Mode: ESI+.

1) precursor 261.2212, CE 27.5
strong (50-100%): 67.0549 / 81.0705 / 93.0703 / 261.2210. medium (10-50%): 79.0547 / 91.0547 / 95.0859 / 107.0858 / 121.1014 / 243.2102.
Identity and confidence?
Composition C18H29O+; not identified further.
Peak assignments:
- m/z 67.0549 C5H7+
- m/z 79.0547 C6H7+
- m/z 81.0705 C6H9+
- m/z 91.0547 C7H7+
- m/z 93.0703 C7H9+
- m/z 95.0859 C7H11+
- m/z 107.0858 C8H11+
- m/z 121.1014 C9H13+
- m/z 261.2210 C18H29O+ precursor

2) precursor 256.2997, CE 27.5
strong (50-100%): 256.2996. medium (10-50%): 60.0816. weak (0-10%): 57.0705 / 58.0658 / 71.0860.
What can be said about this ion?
[M]+ of C17H38N: Trimethyltetradecylammonium, CCCCCCCCCCCCCC[N+](C)(C)C, or an isomer much like it. Class: Organonitrogen compounds.
Peak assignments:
- m/z 57.0705 C4H9+
- m/z 58.0658 C3H8N+
- m/z 60.0816 C3H10N+
- m/z 71.0860 C5H11+
- m/z 256.2996 C17H38N+ precursor
Ranked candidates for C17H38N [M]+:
- 0.94 Trimethyltetradecylammonium, CCCCCCCCCCCCCC[N+](C)(C)C
- 0.06 not listed

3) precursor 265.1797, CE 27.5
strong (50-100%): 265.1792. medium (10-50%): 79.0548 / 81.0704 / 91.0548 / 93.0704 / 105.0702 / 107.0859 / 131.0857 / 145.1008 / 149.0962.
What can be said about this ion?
Composition C16H25O3+; not identified further.
Peak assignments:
- m/z 79.0548 C6H7+
- m/z 81.0704 C6H9+
- m/z 91.0548 C7H7+
- m/z 93.0704 C7H9+
- m/z 105.0702 C8H9+
- m/z 107.0859 C8H11+
- m/z 131.0857 C10H11+
- m/z 145.1008 C11H13+
- m/z 149.0962 C10H13O+
- m/z 265.1792 C16H25O3+ precursor
Ranked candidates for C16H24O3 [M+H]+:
- 0.15 dinor-OPDA, CCC=CCC1C(=O)C=CC1CCCCCC(=O)O
- 0.85 not listed

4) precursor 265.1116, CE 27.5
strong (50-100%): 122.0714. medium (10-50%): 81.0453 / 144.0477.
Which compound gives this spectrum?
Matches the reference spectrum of Thiamine. Formula C12H17N4OS, ion [M]+, structure Cc1ncc(C[n+]2csc(CCO)c2C)c(=N)[nH]1. (Diazines).
Peak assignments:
- m/z 81.0453 C4H5N2+
- m/z 122.0714 C6H8N3+ (piece *Cc1cnc(C)[nH]c1=N)
- m/z 144.0477 C6H10NOS+

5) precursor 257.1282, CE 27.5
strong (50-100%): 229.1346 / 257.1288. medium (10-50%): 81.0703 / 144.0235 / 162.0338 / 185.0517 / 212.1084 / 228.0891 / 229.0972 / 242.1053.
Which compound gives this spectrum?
Composition C15H17N2O2+; not identified further.
Peak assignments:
- m/z 81.0703 C6H9+
- m/z 212.1084 C14H14NO+ (CH3NO lost)
- m/z 228.0891 C13H12N2O2+•
- m/z 229.0972 C13H13N2O2+ (C2H4 lost)
- m/z 229.1346 C14H17N2O+ (CO lost)
- m/z 242.1053 C14H14N2O2+•
- m/z 257.1288 C15H17N2O2+ precursor

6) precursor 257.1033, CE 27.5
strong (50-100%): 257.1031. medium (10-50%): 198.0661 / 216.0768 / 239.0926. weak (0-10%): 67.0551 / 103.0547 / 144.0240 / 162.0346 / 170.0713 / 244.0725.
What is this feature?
Composition C13H13N4O2+; not identified further.
Peak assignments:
- m/z 67.0551 C5H7+
- m/z 103.0547 C8H7+
- m/z 170.0713 C10H8N3+ (C3H5NO2 lost)
- m/z 198.0661 C11H8N3O+ (C2H5NO lost)
- m/z 216.0768 C11H10N3O2+ (C2H3N lost)
- m/z 239.0926 C13H11N4O+ (H2O lost)
- m/z 257.1031 C13H13N4O2+ precursor

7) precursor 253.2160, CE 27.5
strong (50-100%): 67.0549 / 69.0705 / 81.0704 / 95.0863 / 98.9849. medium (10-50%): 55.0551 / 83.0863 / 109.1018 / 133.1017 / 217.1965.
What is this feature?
Composition C16H29O2+; not identified further.
Peak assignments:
- m/z 55.0551 C4H7+
- m/z 67.0549 C5H7+
- m/z 69.0705 C5H9+
- m/z 81.0704 C6H9+
- m/z 83.0863 C6H11+
- m/z 95.0863 C7H11+
- m/z 109.1018 C8H13+
- m/z 133.1017 C10H13+
- m/z 217.1965 C16H25+ (2 H2O lost)

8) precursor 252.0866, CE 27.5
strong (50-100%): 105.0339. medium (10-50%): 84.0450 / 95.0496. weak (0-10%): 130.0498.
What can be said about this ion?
2-(phenylcarbonylamino)pentanedioic acid, C12H13NO5, [M+H]+, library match (level 2). SMILES O=C(O)CCC(N=C(O)c1ccccc1)C(=O)O. Class: Organic acids and derivatives / Carboxylic acids and derivatives.
Peak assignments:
- m/z 84.0450 C4H6NO+
- m/z 95.0496 C6H7O+
- m/z 105.0339 C7H5O+
- m/z 130.0498 C5H8NO3+

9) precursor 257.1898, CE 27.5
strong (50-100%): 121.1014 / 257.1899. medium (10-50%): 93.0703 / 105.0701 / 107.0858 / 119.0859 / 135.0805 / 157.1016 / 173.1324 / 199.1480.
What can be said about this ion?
Composition C18H25O+; not identified further. Class: Prenol lipids.
Peak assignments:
- m/z 93.0703 C7H9+
- m/z 105.0701 C8H9+
- m/z 107.0858 C8H11+
- m/z 119.0859 C9H11+
- m/z 121.1014 C9H13+
- m/z 135.0805 C9H11O+
- m/z 157.1016 C12H13+
- m/z 173.1324 C13H17+ (C5H8O lost)
- m/z 199.1480 C15H19+ (C3H6O lost)
- m/z 257.1899 C18H25O+ precursor

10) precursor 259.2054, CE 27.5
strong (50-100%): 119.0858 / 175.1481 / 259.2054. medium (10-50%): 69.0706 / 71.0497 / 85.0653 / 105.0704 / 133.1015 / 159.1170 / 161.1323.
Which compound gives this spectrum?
Composition C18H27O+; not identified further. Class: Prenol lipids.
Peak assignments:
- m/z 69.0706 C5H9+
- m/z 71.0497 C4H7O+
- m/z 85.0653 C5H9O+
- m/z 105.0704 C8H9+
- m/z 119.0858 C9H11+
- m/z 133.1015 C10H13+
- m/z 159.1170 C12H15+
- m/z 161.1323 C12H17+ (C6H10O lost)
- m/z 175.1481 C13H19+ (C5H8O lost)
- m/z 259.2054 C18H27O+ precursor

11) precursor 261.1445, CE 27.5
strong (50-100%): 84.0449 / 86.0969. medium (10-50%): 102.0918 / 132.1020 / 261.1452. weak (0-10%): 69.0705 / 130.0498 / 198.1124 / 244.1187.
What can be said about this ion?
[M+H]+, C11H20N2O5, CC(C)CC(NC(=O)CCC(N)C(=O)O)C(=O)O, gamma-Glutamylleucine [level 2] No standard was run, so an isomer is possible. Class: Organic acids and derivatives / Carboxylic acids and derivatives.
Peak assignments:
- m/z 84.0449 C4H6NO+
- m/z 86.0969 C5H12N+
- m/z 130.0498 C5H8NO3+
- m/z 132.1020 C6H14NO2+
- m/z 198.1124 C10H16NO3+ (CH5NO2 lost)
- m/z 244.1187 C11H18NO5+ (NH3 lost)
- m/z 261.1452 C11H21N2O5+ precursor

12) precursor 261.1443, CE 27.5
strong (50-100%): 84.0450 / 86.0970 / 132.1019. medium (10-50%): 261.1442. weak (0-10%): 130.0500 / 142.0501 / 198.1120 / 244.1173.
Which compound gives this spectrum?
[M+H]+ of gamma-Glutamylleucine (C11H20N2O5); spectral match. CC(C)CC(NC(=O)CCC(N)C(=O)O)C(=O)O No standard was run, so an isomer is possible. (Organic acids and derivatives / Carboxylic acids and derivatives).
Peak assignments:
- m/z 84.0450 C4H6NO+
- m/z 86.0970 C5H12N+
- m/z 130.0500 C5H8NO3+
- m/z 132.1019 C6H14NO2+
- m/z 142.0501 C6H8NO3+
- m/z 198.1120 C10H16NO3+ (CH5NO2 lost)
- m/z 261.1442 C11H21N2O5+ precursor

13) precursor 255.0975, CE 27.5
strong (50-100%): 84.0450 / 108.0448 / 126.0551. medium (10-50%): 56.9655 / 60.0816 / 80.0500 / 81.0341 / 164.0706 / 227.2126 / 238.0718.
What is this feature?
Composition C11H15N2O5+; not identified further. Class: Carboxylic acids and derivatives.
Peak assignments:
- m/z 60.0816 C3H10N+
- m/z 80.0500 C5H6N+
- m/z 81.0341 C5H5O+
- m/z 84.0450 C4H6NO+
- m/z 108.0448 C6H6NO+
- m/z 126.0551 C6H8NO2+
- m/z 164.0706 C9H10NO2+ (C2H5NO3 lost)
- m/z 238.0718 C11H12NO5+ (NH3 lost)

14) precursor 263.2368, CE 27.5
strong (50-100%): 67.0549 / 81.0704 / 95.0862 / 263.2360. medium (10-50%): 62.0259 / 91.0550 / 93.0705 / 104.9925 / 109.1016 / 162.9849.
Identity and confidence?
Composition C18H31O+; not identified further.
Peak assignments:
- m/z 67.0549 C5H7+
- m/z 81.0704 C6H9+
- m/z 91.0550 C7H7+
- m/z 93.0705 C7H9+
- m/z 95.0862 C7H11+
- m/z 109.1016 C8H13+
- m/z 263.2360 C18H31O+ precursor

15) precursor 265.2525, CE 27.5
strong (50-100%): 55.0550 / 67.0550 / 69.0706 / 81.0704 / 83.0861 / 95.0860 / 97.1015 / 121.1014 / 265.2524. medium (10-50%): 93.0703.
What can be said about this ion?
C18H34O2, seen as [M+H-H2O]+: FA 18:1. The chain is known only by its carbons and double bonds. (fatty acid).
Peak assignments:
- m/z 55.0550 C4H7+
- m/z 67.0550 C5H7+
- m/z 69.0706 C5H9+
- m/z 81.0704 C6H9+
- m/z 83.0861 C6H11+
- m/z 93.0703 C7H9+
- m/z 95.0860 C7H11+
- m/z 97.1015 C7H13+
- m/z 121.1014 C9H13+
- m/z 265.2524 C18H33O+ precursor

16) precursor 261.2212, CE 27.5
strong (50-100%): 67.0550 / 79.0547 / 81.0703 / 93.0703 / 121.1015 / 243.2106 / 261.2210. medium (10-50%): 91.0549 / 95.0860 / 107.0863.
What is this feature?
Composition C18H29O+; not identified further.
Peak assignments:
- m/z 67.0550 C5H7+
- m/z 79.0547 C6H7+
- m/z 81.0703 C6H9+
- m/z 91.0549 C7H7+
- m/z 93.0703 C7H9+
- m/z 95.0860 C7H11+
- m/z 107.0863 C8H11+
- m/z 121.1015 C9H13+
- m/z 243.2106 C18H27+ (H2O lost)
- m/z 261.2210 C18H29O+ precursor

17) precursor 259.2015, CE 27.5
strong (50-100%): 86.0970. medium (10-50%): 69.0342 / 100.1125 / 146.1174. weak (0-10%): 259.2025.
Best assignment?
C13H27N2O3+; most likely C13H26N2O3 as [M+H]+. No structure assigned. Class: Carboxylic acids and derivatives.
Peak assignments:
- m/z 69.0342 C4H5O+
- m/z 86.0970 C5H12N+
- m/z 100.1125 C6H14N+
- m/z 146.1174 C7H16NO2+
- m/z 259.2025 C13H27N2O3+ precursor

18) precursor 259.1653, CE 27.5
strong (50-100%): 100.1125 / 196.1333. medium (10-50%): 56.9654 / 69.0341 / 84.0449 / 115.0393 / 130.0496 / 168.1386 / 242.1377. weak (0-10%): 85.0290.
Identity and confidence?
C12H23N2O4+; most likely C12H22N2O4 as [M+H]+. No structure assigned.
Peak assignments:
- m/z 69.0341 C4H5O+
- m/z 84.0449 C4H6NO+
- m/z 85.0290 C4H5O2+
- m/z 100.1125 C6H14N+
- m/z 115.0393 C5H7O3+
- m/z 130.0496 C5H8NO3+
- m/z 168.1386 C10H18NO+ (C2H5NO3 lost)
- m/z 196.1333 C11H18NO2+ (CH5NO2 lost)

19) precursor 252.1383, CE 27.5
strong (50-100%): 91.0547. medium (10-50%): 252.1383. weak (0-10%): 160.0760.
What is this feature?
Composition C17H18NO+; not identified further.
Peak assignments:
- m/z 91.0547 C7H7+
- m/z 160.0760 C10H10NO+ (C7H8 lost)
- m/z 252.1383 C17H18NO+ precursor

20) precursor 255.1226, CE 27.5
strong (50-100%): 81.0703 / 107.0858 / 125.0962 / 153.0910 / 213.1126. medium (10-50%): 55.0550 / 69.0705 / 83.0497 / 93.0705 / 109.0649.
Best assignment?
Composition C13H19O5+; not identified further.
Peak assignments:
- m/z 55.0550 C4H7+
- m/z 69.0705 C5H9+
- m/z 81.0703 C6H9+
- m/z 83.0497 C5H7O+
- m/z 93.0705 C7H9+
- m/z 107.0858 C8H11+
- m/z 109.0649 C7H9O+
- m/z 125.0962 C8H13O+
- m/z 153.0910 C9H13O2+
- m/z 213.1126 C11H17O4+ (C2H2O lost)
Ranked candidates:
- 0.18 CC(=O)OC1OC2CC34CCCCC3(O2)C1OC4 as [M+H]+
- 0.14 CC(=O)OC1OC2CC34CCCC3(O2)C1OCC4 as [M+H]+
- 0.04 diacetyl nonanedioate, CC(=O)OC(=O)CCCCCCCC(=O)OC(C)=O as [M+H-H2O]+
- 0.04 C#CC1(CC)OC(OC(C)=O)C(OC(C)=O)C1C as [M+H]+
- 0.60 not listed

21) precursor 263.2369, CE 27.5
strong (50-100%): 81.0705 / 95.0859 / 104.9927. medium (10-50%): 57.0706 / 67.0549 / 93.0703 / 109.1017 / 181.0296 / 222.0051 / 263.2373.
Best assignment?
Composition C18H31O+; not identified further.
Peak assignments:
- m/z 57.0706 C4H9+
- m/z 67.0549 C5H7+
- m/z 81.0705 C6H9+
- m/z 93.0703 C7H9+
- m/z 95.0859 C7H11+
- m/z 109.1017 C8H13+
- m/z 263.2373 C18H31O+ precursor

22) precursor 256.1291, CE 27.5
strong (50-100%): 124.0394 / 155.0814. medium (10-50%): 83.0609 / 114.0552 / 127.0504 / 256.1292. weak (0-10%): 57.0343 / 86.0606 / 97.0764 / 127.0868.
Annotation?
Composition C11H18N3O4+; not identified further. Class: Carboxylic acids and derivatives.
Peak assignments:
- m/z 57.0343 C3H5O+
- m/z 83.0609 C4H7N2+
- m/z 86.0606 C4H8NO+
- m/z 97.0764 C5H9N2+
- m/z 114.0552 C5H8NO2+
- m/z 124.0394 C6H6NO2+
- m/z 127.0504 C5H7N2O2+
- m/z 127.0868 C6H11N2O+
- m/z 155.0814 C7H11N2O2+
- m/z 256.1292 C11H18N3O4+ precursor

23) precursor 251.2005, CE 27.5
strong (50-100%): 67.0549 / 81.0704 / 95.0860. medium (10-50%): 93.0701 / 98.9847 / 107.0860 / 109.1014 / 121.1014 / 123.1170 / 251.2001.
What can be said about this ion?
Composition C16H27O2+; not identified further. Class: Fatty Acyls.
Peak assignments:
- m/z 67.0549 C5H7+
- m/z 81.0704 C6H9+
- m/z 93.0701 C7H9+
- m/z 95.0860 C7H11+
- m/z 107.0860 C8H11+
- m/z 109.1014 C8H13+
- m/z 121.1014 C9H13+
- m/z 123.1170 C9H15+
- m/z 251.2001 C16H27O2+ precursor

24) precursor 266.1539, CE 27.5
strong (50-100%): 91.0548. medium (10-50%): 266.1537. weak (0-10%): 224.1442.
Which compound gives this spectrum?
Composition C18H20NO+; not identified further.
Peak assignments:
- m/z 91.0548 C7H7+
- m/z 224.1442 C16H18N+ (C2H2O lost)
- m/z 266.1537 C18H20NO+ precursor

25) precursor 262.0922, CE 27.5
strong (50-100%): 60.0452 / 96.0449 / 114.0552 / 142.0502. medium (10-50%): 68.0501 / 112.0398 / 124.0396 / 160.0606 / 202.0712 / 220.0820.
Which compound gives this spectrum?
Composition C10H16NO7+; not identified further.
Peak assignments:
- m/z 60.0452 C2H6NO+
- m/z 68.0501 C4H6N+
- m/z 96.0449 C5H6NO+
- m/z 112.0398 C5H6NO2+
- m/z 114.0552 C5H8NO2+
- m/z 124.0396 C6H6NO2+
- m/z 142.0502 C6H8NO3+
- m/z 160.0606 C6H10NO4+
- m/z 202.0712 C8H12NO5+ (C2H4O2 lost)
- m/z 220.0820 C8H14NO6+ (C2H2O lost)

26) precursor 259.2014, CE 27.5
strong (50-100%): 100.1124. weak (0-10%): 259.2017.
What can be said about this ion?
C13H27N2O3+; most likely C13H26N2O3 as [M+H]+. No structure assigned. Class: Carboxylic acids and derivatives.
Peak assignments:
- m/z 100.1124 C6H14N+
- m/z 259.2017 C13H27N2O3+ precursor

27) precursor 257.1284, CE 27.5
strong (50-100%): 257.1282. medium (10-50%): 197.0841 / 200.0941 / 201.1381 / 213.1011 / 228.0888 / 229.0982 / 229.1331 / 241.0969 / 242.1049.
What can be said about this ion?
Composition C15H17N2O2+; not identified further.
Peak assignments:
- m/z 197.0841 C13H11NO+•
- m/z 200.0941 C12H12N2O+•
- m/z 201.1381 C13H17N2+ (C2O2 lost)
- m/z 229.0982 C13H13N2O2+ (C2H4 lost)
- m/z 229.1331 C14H17N2O+ (CO lost)
- m/z 241.0969 C14H13N2O2+ (CH4 lost)
- m/z 242.1049 C14H14N2O2+•
- m/z 257.1282 C15H17N2O2+ precursor

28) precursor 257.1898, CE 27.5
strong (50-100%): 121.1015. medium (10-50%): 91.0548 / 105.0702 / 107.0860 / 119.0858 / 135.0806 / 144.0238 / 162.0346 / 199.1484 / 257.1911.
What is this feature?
Composition C18H25O+; not identified further. Class: Prenol lipids.
Peak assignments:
- m/z 91.0548 C7H7+
- m/z 105.0702 C8H9+
- m/z 107.0860 C8H11+
- m/z 119.0858 C9H11+
- m/z 121.1015 C9H13+
- m/z 135.0806 C9H11O+
- m/z 199.1484 C15H19+ (C3H6O lost)
- m/z 257.1911 C18H25O+ precursor

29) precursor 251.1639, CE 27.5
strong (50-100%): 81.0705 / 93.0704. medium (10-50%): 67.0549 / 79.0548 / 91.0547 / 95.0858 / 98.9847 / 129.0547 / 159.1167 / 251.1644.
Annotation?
Composition C15H23O3+; not identified further.
Peak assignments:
- m/z 67.0549 C5H7+
- m/z 79.0548 C6H7+
- m/z 81.0705 C6H9+
- m/z 91.0547 C7H7+
- m/z 93.0704 C7H9+
- m/z 95.0858 C7H11+
- m/z 129.0547 C6H9O3+
- m/z 159.1167 C12H15+ (C3H8O3 lost)
- m/z 251.1644 C15H23O3+ precursor

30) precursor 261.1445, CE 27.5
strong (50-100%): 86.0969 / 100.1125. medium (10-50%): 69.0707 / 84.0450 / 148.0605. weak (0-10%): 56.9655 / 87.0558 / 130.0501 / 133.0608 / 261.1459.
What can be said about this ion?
C11H21N2O5+; most likely C11H20N2O5 as [M+H]+. No structure assigned. Class: Carboxylic acids and derivatives.
Peak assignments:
- m/z 69.0707 C5H9+
- m/z 84.0450 C4H6NO+
- m/z 86.0969 C5H12N+
- m/z 87.0558 C3H7N2O+
- m/z 100.1125 C6H14N+
- m/z 130.0501 C5H8NO3+
- m/z 133.0608 C4H9N2O3+
- m/z 148.0605 C5H10NO4+
- m/z 261.1459 C11H21N2O5+ precursor

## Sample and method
Study organism: Physcomitrium patens
Mass spectrometer: Q Exactive
Title: Reference metabolome of Physcomitrium patens, several tissues, redundant spectra removed
